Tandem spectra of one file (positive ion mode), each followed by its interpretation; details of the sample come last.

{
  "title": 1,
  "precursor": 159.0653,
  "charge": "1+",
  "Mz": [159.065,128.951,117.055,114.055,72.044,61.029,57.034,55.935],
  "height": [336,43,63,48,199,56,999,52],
  "ion": ["C7H11O4+ (precursor)","","C5H9O3+","","","C2H5O2+","C3H5O+",""]
}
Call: Composition C7H11O4+; not identified further. Eluted at 0.4 min.
Candidates, with the chance of each: Glyceryl diacetate, CC(=O)OCC(CO)OC(C)=O as [M+H-H2O]+ (0.30) | (3-acetyloxy-2-hydroxypropyl) acetate, CC(=O)OCC(O)COC(C)=O as [M+H-H2O]+ (0.19) | 2-acetyloxyprop-1-enyl acetate, CC(=O)OC=C(C)OC(C)=O as [M+H]+ (0.05) | something else (0.46)

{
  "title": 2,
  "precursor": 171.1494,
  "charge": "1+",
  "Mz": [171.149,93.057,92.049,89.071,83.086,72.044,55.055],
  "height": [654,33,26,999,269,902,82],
  "ion": ["C9H19N2O+ (precursor)","","","C3H9N2O+","C6H11+","C3H6NO+","C4H7+"]
}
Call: C9H19N2O+; most likely C9H18N2O as [M+H]+. No structure assigned. Eluted at 0.9 min.
Candidates for C9H18N2O [M+H]+, with the chance of each: 3-Cyclohexyl-1,1-dimethylurea, CN(C)C(=O)NC1CCCCC1 (0.28) | something else (0.72)

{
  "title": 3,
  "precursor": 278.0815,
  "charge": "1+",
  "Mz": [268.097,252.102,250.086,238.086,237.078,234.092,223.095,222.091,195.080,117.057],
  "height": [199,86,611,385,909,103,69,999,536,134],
  "ion": ["","","C16H12NO2+","","C15H11NO2+•","C16H12NO+","","C15H12NO+","C14H11O+","C8H7N+•"]
}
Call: Best ion formula, uncertain: C17H12NO3+. Eluted at 2.0 min.

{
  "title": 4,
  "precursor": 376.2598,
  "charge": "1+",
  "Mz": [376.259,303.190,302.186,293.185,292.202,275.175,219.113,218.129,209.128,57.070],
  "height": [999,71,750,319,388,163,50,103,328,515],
  "ion": ["C21H34N3O3+ (precursor)","","C17H24N3O2+","","C16H26N3O2+","C16H23N2O2+","C12H15N2O2+","C12H16N3O+","C11H17N2O2+","C4H9+"]
}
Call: Composition C21H34N3O3+; not identified further. Likely class: Benzene and substituted derivatives. Eluted at 2.0 min.

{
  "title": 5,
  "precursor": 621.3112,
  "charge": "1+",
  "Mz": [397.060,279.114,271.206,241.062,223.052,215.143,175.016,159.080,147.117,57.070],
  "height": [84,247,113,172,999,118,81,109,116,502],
  "ion": ["","C15H20O3P+","C19H27O+","C11H14O4P+","C11H12O3P+","C15H19O+","C6H8O4P+","C11H11O+","C11H15+","C4H9+"]
}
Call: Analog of Bis (2,4-di-tert-butylphenyl) pentaerythritol diphosphite (CC(C)(C)c1ccc(OP2OCC3(CO2)COP(Oc2ccc(C(C)(C)C)cc2C(C)(C)C)OC3)c(C(C)(C)C)c1); mass difference +15.9949, +O. 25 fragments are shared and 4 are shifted. So [M+H]+ of C33H50O7P2. Likely change: an extra oxygen (hydroxylated or oxidized form). The link is tentative. Eluted at 1.9 min.

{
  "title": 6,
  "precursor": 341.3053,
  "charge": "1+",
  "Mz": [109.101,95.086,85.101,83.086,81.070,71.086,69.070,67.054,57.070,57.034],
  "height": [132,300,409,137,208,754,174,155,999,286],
  "ion": ["C8H13+","C7H11+","C6H13+","C6H11+","C6H9+","C5H11+","C5H9+","C5H7+","C4H9+","C3H5O+"]
}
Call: Composition C21H41O3+; not identified further. Likely class: Glycerolipids. Eluted at 1.9 min.

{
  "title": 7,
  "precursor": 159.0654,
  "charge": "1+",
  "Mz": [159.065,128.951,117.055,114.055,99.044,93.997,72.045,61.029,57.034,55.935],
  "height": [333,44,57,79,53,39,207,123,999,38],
  "ion": ["C7H11O4+ (precursor)","","C5H9O3+","","C5H7O2+","","","C2H5O2+","C3H5O+",""]
}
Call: Composition C7H11O4+; not identified further. Eluted at 0.7 min.
Candidates, with the chance of each: Glyceryl diacetate, CC(=O)OCC(CO)OC(C)=O as [M+H-H2O]+ (0.30) | (3-acetyloxy-2-hydroxypropyl) acetate, CC(=O)OCC(O)COC(C)=O as [M+H-H2O]+ (0.19) | 2-acetyloxyprop-1-enyl acetate, CC(=O)OC=C(C)OC(C)=O as [M+H]+ (0.05) | something else (0.46)

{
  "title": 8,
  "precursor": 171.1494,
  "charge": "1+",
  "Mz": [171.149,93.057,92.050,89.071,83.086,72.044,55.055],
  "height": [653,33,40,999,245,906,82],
  "ion": ["C9H19N2O+ (precursor)","","C6H6N+","C3H9N2O+","C6H11+","C3H6NO+","C4H7+"]
}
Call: C9H19N2O+; most likely C9H18N2O as [M+H]+. No structure assigned. Eluted at 1.8 min.
Candidates for C9H18N2O [M+H]+, with the chance of each: 3-Cyclohexyl-1,1-dimethylurea, CN(C)C(=O)NC1CCCCC1 (0.28) | something else (0.72)

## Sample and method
Sample origin: Mus musculus
Preparation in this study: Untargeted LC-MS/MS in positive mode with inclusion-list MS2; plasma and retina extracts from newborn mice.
Study design: Study of how hypoxia-inducible factor 1 mediated protection against oxygen-induced retinopathy in newborn mice involves serine and 1-carbon metabolism. Untargeted metabolite profiling compares mice given a hypoxia mimetic with controls, in plasma and retina.
Method: positive mode LC-MS/MS
Project: MetaboLights MTBLS856 - GNPS Serine and 1-carbon metabolism are required for HIF-mediated protection against retinopathy of prematurity.
